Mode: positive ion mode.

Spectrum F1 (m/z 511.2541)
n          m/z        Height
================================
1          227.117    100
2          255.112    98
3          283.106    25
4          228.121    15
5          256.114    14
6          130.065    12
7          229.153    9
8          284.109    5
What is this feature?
Ion C27H35N4O6+, likely [M+H]+ of C27H34N4O6; structure open. Eluted at 264 s.
Peaks:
  255.112 C15H15N2O2+
  229.153 C11H21N2O3+
  227.117 C14H15N2O+
  130.065 C9H8N+

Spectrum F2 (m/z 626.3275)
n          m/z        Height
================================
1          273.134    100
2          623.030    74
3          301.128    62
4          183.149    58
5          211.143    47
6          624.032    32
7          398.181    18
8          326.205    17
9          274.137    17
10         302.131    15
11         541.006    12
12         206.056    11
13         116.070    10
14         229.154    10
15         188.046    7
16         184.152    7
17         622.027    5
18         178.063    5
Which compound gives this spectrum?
Ion C31H44N7O7+, likely [M+H]+ of C31H43N7O7; structure open. Eluted at 282 s.
Peaks:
  229.154 C11H21N2O3+
  211.143 C11H19N2O2+
  206.056 C9H8N3O3+
  188.046 C9H6N3O2+
  183.149 C10H19N2O+

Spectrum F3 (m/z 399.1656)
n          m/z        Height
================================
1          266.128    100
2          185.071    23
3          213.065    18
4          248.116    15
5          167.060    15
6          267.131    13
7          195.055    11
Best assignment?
Ion C20H23N4O5+, likely [M+H]+ of C20H22N4O5; structure open. Eluted at 296 s.
Peaks:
  266.128 C16H16N3O+
  213.065 C12H9N2O2+
  195.055 C12H7N2O+
  185.071 C11H9N2O+
  167.060 C11H7N2+
Possible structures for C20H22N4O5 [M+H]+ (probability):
  CC(C)C(NC(=O)c1cc2c(cn1)[nH]c1ccccc12)C(=O)NC(CO)C(=O)O (in silico), p=20%
  other, p=80%

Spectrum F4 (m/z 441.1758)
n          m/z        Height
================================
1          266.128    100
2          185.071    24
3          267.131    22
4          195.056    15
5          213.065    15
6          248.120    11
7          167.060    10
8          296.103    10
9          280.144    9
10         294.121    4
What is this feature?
Ion C22H25N4O6+, likely [M+H]+ of C22H24N4O6; structure open. Likely class: Carboxylic acids and derivatives. Eluted at 302 s.
Peaks:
  296.103 C16H14N3O3+
  280.144 C17H18N3O+
  266.128 C16H16N3O+
  248.120 C16H14N3+
  213.065 C12H9N2O2+
  195.056 C12H7N2O+
  185.071 C11H9N2O+
  167.060 C11H7N2+
Possible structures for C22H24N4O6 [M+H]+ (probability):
  CC(C)C(NC(=O)c1cc2c(cn1)[nH]c1ccccc12)C(=O)NC(CCC(=O)O)C(=O)O (in silico), p=22%
  other, p=78%

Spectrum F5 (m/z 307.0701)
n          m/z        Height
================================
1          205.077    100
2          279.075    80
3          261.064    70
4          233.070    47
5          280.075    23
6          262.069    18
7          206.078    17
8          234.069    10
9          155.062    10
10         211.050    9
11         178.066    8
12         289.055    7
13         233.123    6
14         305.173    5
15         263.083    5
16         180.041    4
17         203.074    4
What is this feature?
Ion C17H11N2O4+, likely [M+H]+ of C17H10N2O4; structure open. Likely class: Harmala alkaloids. Eluted at 312 s.
Peaks:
  279.075 C16H11N2O3+
  263.083 C16H11N2O2+
  261.064 C16H9N2O2+
  233.070 C15H9N2O+
  211.050 C12H7N2O2+
  205.077 C14H9N2+
  178.066 C13H8N+
  155.062 C10H7N2+
Possible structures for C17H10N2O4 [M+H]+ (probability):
  O=C(O)c1cc2c([nH]c3ccccc32)c(C(=O)c2ccco2)n1 (in silico), p=14%
  O=Cc1ccc(-c2nc(C(=O)O)cc3c2[nH]c2ccccc23)o1 (in silico), p=3%
  other, p=83%

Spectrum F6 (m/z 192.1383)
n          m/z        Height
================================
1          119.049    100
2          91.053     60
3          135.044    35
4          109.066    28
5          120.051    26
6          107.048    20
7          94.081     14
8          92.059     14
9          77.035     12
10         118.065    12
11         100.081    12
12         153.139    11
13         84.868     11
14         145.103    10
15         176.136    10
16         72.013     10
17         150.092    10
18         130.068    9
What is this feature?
Ion C12H18NO+, likely [M+H]+ of C12H17NO; structure open. Eluted at 319 s.
Peaks:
  150.092 C9H12NO+
  145.103 C11H13+
  119.049 C8H7O+
  118.065 C8H8N+
  109.066 C7H9O+
  107.048 C7H7O+
  91.053 C7H7+
Possible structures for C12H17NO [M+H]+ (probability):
  DEET, CCN(CC)C(=O)c1cccc(C)c1, p=11%
  N,N-diethyl-4-methylbenzamide, CCN(CC)C(=O)c1ccc(C)cc1, p=6%
  other, p=83%

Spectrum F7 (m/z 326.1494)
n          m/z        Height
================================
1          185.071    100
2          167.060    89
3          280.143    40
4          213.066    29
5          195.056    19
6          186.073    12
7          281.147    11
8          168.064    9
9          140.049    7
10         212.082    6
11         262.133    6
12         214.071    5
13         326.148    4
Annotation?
Ion C18H20N3O3+, likely [M+H]+ of C18H19N3O3; structure open. Eluted at 362 s.
Peaks:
  326.148 precursor
  280.143 C17H18N3O+
  262.133 C17H16N3+
  213.066 C12H9N2O2+
  212.082 C12H10N3O+
  195.056 C12H7N2O+
  185.071 C11H9N2O+
  167.060 C11H7N2+
  140.049 C10H6N+
Possible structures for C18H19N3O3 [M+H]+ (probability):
  CCC(C)C(NC(=O)c1cc2c(cn1)[nH]c1ccccc12)C(=O)O, p=12%
  CCC(C)C(NC(=O)c1nccc2c1[nH]c1ccccc12)C(=O)O (in silico), p=9%
  CC(C)CC(NC(=O)c1cc2c(cn1)[nH]c1ccccc12)C(=O)O, p=5%
  other, p=74%

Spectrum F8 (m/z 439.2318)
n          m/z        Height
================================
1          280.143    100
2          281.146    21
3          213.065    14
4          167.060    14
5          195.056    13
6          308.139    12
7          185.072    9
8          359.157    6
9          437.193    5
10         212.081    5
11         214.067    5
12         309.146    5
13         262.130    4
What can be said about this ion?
Ion C24H31N4O4+, likely [M+H]+ of C24H30N4O4; structure open. Likely class: Carboxylic acids and derivatives. Eluted at 382 s.
Peaks:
  309.146 C20H21O3+
  308.139 C18H18N3O2+
  280.143 C17H18N3O+
  213.065 C12H9N2O2+
  212.081 C12H10N3O+
  195.056 C12H7N2O+
  185.072 C11H9N2O+
  167.060 C11H7N2+

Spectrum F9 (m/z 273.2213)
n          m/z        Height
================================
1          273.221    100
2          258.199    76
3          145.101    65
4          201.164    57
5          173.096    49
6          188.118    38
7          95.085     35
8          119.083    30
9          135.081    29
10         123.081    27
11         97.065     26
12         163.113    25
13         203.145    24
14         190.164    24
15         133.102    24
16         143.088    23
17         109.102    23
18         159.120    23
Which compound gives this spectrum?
Ion formula C19H29O+; adduct and structure open. Eluted at 489 s.
Peaks:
  273.221 precursor
  203.145 C14H19O+
  201.164 C15H21+
  173.096 C12H13O+
  163.113 C11H15O+
  145.101 C11H13+
  135.081 C9H11O+
  133.102 C10H13+
  123.081 C8H11O+
  109.102 C8H13+
  97.065 C6H9O+
  95.085 C7H11+

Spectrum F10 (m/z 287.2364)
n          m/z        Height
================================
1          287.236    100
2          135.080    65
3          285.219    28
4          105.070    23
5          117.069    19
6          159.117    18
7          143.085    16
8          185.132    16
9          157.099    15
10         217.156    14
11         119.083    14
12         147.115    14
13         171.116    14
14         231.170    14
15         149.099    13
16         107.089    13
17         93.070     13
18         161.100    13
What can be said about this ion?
Ion formula C20H31O+; adduct and structure open. Eluted at 495 s.
Peaks:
  287.236 precursor
  185.132 C14H17+
  171.116 C13H15+
  159.117 C12H15+
  147.115 C11H15+
  143.085 C11H11+
  135.080 C9H11O+
  117.069 C9H9+
  105.070 C8H9+
  93.070 C7H9+

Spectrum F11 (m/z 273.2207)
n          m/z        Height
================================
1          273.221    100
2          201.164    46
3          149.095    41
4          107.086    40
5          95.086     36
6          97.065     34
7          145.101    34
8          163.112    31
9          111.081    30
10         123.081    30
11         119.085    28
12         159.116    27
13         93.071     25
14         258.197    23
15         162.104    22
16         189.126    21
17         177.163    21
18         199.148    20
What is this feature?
Ion C19H29O+, likely [M+H]+ of C19H28O; structure open. Eluted at 496 s.
Peaks:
  273.221 precursor
  201.164 C15H21+
  199.148 C15H19+
  189.126 C13H17O+
  177.163 C13H21+
  163.112 C11H15O+
  159.116 C12H15+
  149.095 C10H13O+
  145.101 C11H13+
  123.081 C8H11O+
  119.085 C9H11+
  111.081 C7H11O+
  107.086 C8H11+
  97.065 C6H9O+
  95.086 C7H11+
  93.071 C7H9+

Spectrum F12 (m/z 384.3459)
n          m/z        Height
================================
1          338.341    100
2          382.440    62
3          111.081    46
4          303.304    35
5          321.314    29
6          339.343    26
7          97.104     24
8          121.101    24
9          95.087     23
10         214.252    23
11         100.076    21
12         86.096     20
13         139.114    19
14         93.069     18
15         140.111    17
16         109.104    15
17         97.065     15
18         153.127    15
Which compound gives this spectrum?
Ion formula C23H46NO3+; adduct and structure open. Eluted at 525 s.
Peaks:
  338.341 C22H44NO+
  321.314 C22H41O+
  303.304 C22H39+
  214.252 C14H32N+
  153.127 C10H17O+
  121.101 C9H13+
  111.081 C7H11O+
  100.076 C5H10NO+
  97.065 C6H9O+
  95.087 C7H11+
  93.069 C7H9+
  86.096 C5H12N+

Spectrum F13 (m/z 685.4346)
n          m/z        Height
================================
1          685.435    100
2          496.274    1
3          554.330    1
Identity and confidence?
Ion formula C42H63NaO4P+; adduct and structure open. This ion alone may not settle the call. Eluted at 695 s.

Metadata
Source given for the study: environmental samples
MS platform: maXis
Preparation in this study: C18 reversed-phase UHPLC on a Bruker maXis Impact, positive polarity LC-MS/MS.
Setting: cave
Material: bacterial isolate
Data set: Cave Bacteria Metabolic Profiling
Accession: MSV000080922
